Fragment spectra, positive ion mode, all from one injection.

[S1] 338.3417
[83.085,29] "C6H11+"; [95.085,22] "C7H11+"; [97.101,37] "C7H13+"; [111.116,24] "C8H15+"; [114.091,22] "C6H12NO+"; [135.116,25] "C10H15+"; [149.132,22] "C11H17+"; [303.304,47] "C22H39+ (H2O + NH3 lost)"; [321.314,45] "C22H41O+ (NH3 lost)"; [338.341,100] "C22H44NO+ precursor"
Identity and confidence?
Lipid FA 22:1 amide (C22H43NO, [M+H]+), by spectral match. Class: fatty acid amide. RT 11.5 min.

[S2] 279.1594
[191.106,39] "C12H15O2+ (C4H8O2 lost)"; [205.122,44] "C13H17O2+ (C3H6O2 lost)"; [215.107,48] "C14H15O2+ (C2H8O2 lost)"; [219.100,59] "C13H15O3+ (C3H8O lost)"; [219.135,77]; [233.116,65] "C14H17O3+ (C2H6O lost)"; [233.150,45]; [243.137,46] "C16H19O2+ (2 H2O lost)"; [261.109,49]; [261.147,100] "C16H21O3+ (H2O lost)"
Annotation?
Ion formula C16H23O4+; adduct and structure open. RT 15.1 min.

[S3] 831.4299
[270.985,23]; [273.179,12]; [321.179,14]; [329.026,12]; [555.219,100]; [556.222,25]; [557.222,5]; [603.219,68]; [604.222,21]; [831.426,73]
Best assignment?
Unassigned. RT 13.7 min.

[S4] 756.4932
[211.205,13] "C14H27O+"; [285.241,100] "C17H33O3+"; [495.439,22] "C31H59O4+"
Identity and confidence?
[M+NH4]+ of SQDG 14:0_14:0, C37H70O12S (rule-based lipid annotation). RT 12.2 min.

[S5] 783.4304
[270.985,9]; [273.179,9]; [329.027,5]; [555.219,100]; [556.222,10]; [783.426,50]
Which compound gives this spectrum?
Unassigned. RT 12.5 min.

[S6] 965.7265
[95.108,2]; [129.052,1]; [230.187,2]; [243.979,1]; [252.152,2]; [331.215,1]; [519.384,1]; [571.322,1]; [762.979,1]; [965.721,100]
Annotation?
No annotation. RT 13.9 min.

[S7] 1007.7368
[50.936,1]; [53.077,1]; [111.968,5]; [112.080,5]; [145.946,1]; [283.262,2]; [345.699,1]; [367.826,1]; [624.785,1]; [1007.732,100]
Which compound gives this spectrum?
Unassigned. RT 11.8 min.

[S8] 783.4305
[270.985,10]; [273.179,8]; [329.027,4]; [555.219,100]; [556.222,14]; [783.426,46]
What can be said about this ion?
No confident match or formula. RT 12.5 min.

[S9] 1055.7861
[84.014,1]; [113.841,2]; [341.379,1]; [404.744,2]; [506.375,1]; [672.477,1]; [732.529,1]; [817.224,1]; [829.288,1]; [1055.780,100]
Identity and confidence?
No annotation. RT 13.5 min.

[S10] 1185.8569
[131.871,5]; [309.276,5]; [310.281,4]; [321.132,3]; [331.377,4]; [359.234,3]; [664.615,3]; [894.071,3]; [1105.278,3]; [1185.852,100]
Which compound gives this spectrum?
No annotation. RT 13.0 min.

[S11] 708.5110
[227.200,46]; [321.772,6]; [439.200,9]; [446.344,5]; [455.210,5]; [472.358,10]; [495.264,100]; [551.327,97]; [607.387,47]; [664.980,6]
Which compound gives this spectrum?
No confident match or formula. RT 11.0 min.

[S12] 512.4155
[57.070,6] "C4H9+"; [71.085,12] "C5H11+"; [85.101,16] "C6H13+"; [89.059,100] "C4H9O2+"; [107.070,8] "C4H11O3+"; [117.091,7] "C6H13O2+"; [130.086,6]; [133.085,100] "C6H13O3+"; [177.112,26] "C8H17O4+"; [327.201,10] "C14H31O8+"
Best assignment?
Ion formula C26H58NO8+; adduct and structure open. Class: Organooxygen compounds. RT 11.0 min.

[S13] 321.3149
[69.069,8] "C5H9+"; [81.069,8] "C6H9+"; [83.085,14] "C6H11+"; [95.085,12] "C7H11+"; [97.101,18] "C7H13+"; [109.101,11] "C8H13+"; [111.116,12] "C8H15+"; [123.116,7] "C9H15+"; [303.304,22] "C22H39+ (H2O lost)"; [321.314,100] "C22H41O+ precursor"
Best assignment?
Ion formula C22H41O+; adduct and structure open. Class: Fatty Acyls. RT 11.5 min.

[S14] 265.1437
[187.111,13] "C13H15O+ (C2H6O3 lost)"; [191.108,24]; [205.086,26]; [205.123,19]; [209.116,31] "C12H17O3+ (C3H4O lost)"; [219.102,25] "C13H15O3+ (C2H6O lost)"; [219.137,25] "C14H19O2+ (CH2O2 lost)"; [247.132,35] "C15H19O3+ (H2O lost)"; [247.169,22]; [265.144,100] "C15H21O4+ precursor"
Annotation?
Ion C15H21O4+, likely [M+H]+ of C15H20O4; structure open. RT 15.1 min.

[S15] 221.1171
[161.095,10] "C11H13O+ (C2H4O2 lost)"; [161.132,4]; [165.054,33] "C9H9O3+ (C4H8 lost)"; [175.074,4] "C11H11O2+ (C2H6O lost)"; [175.111,12] "C12H15O+ (CH2O2 lost)"; [179.106,24] "C11H15O2+ (C2H2O lost)"; [193.121,5] "C12H17O2+ (CO lost)"; [203.069,4]; [203.106,11] "C13H15O2+ (H2O lost)"; [221.115,100] "C13H17O3+ precursor"
Which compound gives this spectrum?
Ion formula C13H17O3+; adduct and structure open. RT 14.6 min.

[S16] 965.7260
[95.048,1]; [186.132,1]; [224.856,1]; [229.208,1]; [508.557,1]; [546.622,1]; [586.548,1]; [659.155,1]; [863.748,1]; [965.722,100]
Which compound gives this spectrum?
Unassigned. RT 13.9 min.

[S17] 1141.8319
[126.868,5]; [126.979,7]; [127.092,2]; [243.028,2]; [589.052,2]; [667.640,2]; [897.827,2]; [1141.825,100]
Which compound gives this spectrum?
Unassigned. RT 13.1 min.

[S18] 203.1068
[143.085,2] "C11H11+ (C2H4O2 lost)"; [145.100,2] "C11H13+ (C2H2O2 lost)"; [147.079,4] "C10H11O+ (C3H4O lost)"; [157.100,4] "C12H13+ (CH2O2 lost)"; [159.116,4] "C12H15+ (CO2 lost)"; [161.095,22] "C11H13O+ (C2H2O lost)"; [175.074,5] "C11H11O2+ (C2H4 lost)"; [175.111,13] "C12H15O+ (CO lost)"; [185.095,4] "C13H13O+ (H2O lost)"; [203.106,100] "C13H15O2+ precursor"
Annotation?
Ion formula C13H15O2+; adduct and structure open. RT 15.2 min.

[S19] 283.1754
[89.059,100] "C4H9O2+"; [107.070,6] "C4H11O3+"; [133.085,75] "C6H13O3+"; [177.112,12] "C8H17O4+"; [265.156,6]; [283.171,26] "C12H27O7+ precursor"
Annotation?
Ion formula C12H27O7+; adduct and structure open. Class: Organooxygen compounds. May be an in-source fragment. RT 15.8 min.

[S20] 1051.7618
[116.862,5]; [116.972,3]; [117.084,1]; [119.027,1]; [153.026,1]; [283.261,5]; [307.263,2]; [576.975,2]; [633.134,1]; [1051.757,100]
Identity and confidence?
No confident match or formula. RT 11.6 min.

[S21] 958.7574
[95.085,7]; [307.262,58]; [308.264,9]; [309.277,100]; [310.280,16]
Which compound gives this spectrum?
No confident match or formula. RT 12.0 min.

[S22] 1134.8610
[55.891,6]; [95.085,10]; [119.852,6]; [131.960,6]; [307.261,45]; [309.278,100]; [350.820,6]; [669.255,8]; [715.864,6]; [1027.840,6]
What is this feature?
No confident match or formula. RT 11.4 min.

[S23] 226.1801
[81.069,16] "C6H9+"; [95.085,17] "C7H11+"; [107.085,15] "C8H11+"; [163.147,28] "C12H19+ (CH5NO2 lost)"; [173.132,44] "C13H17+ (2 H2O + NH3 lost)"; [180.174,19] "C12H22N+ (CH2O2 lost)"; [191.142,14] "C13H19O+ (H2O + NH3 lost)"; [208.169,12] "C13H22NO+ (H2O lost)"; [209.153,23] "C13H21O2+ (NH3 lost)"; [226.179,100] "C13H24NO2+ precursor"
What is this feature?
Level 3: related to the [M+H-H2O]+ ion of Brassylic acid, O=C(O)CCCCCCCCCCCC(=O)O, with +HN -O (-0.9840 Da). Ion formula C13H24NO2+. Treat the relationship as a lead only. RT 10.7 min.

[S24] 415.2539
[87.044,6] "C4H7O2+"; [89.059,100] "C4H9O2+"; [108.053,6]; [113.059,5] "C6H9O2+"; [130.086,7]; [133.085,91] "C6H13O3+"; [154.054,6]; [177.111,18] "C8H17O4+"; [280.261,6]; [285.184,6]
Identity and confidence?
Nonaethylene glycol, OCCOCCOCCOCCOCCOCCOCCOCCOCCO or a close isomer (C18H38O10, [M+H]+). Class: Organooxygen compounds. RT 14.7 min.
Candidates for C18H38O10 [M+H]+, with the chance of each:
  Nonaethylene glycol, OCCOCCOCCOCCOCCOCCOCCOCCOCCO, p=45%
  not listed, p=55%

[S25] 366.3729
[83.085,27] "C6H11+"; [97.101,33] "C7H13+"; [109.101,19] "C8H13+"; [111.116,26] "C8H15+"; [114.091,18] "C6H12NO+"; [135.116,28] "C10H15+"; [149.132,24] "C11H17+"; [331.335,51] "C24H43+ (H2O + NH3 lost)"; [349.345,48] "C24H45O+ (NH3 lost)"; [366.371,100] "C24H48NO+ precursor"
What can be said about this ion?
Ion C24H48NO+, likely [M+H]+ of C24H47NO; structure open. Class: Fatty Acyls. RT 12.2 min.

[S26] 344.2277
[89.059,78] "C4H9O2+ (*CCOCCO)"; [107.070,6] "C4H11O3+ (*OCCOCCO)"; [133.086,100] "C6H13O3+ (*CCOCCOCCO)"; [151.096,4] "C6H15O4+ (*OCCOCCOCCO)"; [177.112,23] "C8H17O4+ (*CCOCCOCCOCCO)"; [239.148,5] "C10H23O6+ (*OCCOCCOCCOCCOCCO)"; [283.173,6] "C12H27O7+ (*OCCOCCOCCOCCOCCOCCO)"; [327.200,26] "C14H31O8+ (NH3 lost)"
Best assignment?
[M+NH4]+ of C14H30O8: heptaethylene glycol, OCCOCCOCCOCCOCCOCCOCCO. Class: Organooxygen compounds. RT 11.2 min.
Candidates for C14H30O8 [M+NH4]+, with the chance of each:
  heptaethylene glycol, OCCOCCOCCOCCOCCOCCOCCO, p=95%
  not listed, p=5%

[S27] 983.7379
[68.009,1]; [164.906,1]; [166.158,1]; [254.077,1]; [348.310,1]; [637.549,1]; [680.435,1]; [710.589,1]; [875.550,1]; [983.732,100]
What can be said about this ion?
Not annotated. RT 13.6 min.

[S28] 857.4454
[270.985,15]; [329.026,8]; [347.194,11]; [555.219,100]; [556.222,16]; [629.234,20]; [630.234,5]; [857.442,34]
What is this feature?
No confident match or formula. RT 13.9 min.

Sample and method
Source given for the study: environmental samples
Mass spectrometer: LTQ Orbitrap Elite
Sample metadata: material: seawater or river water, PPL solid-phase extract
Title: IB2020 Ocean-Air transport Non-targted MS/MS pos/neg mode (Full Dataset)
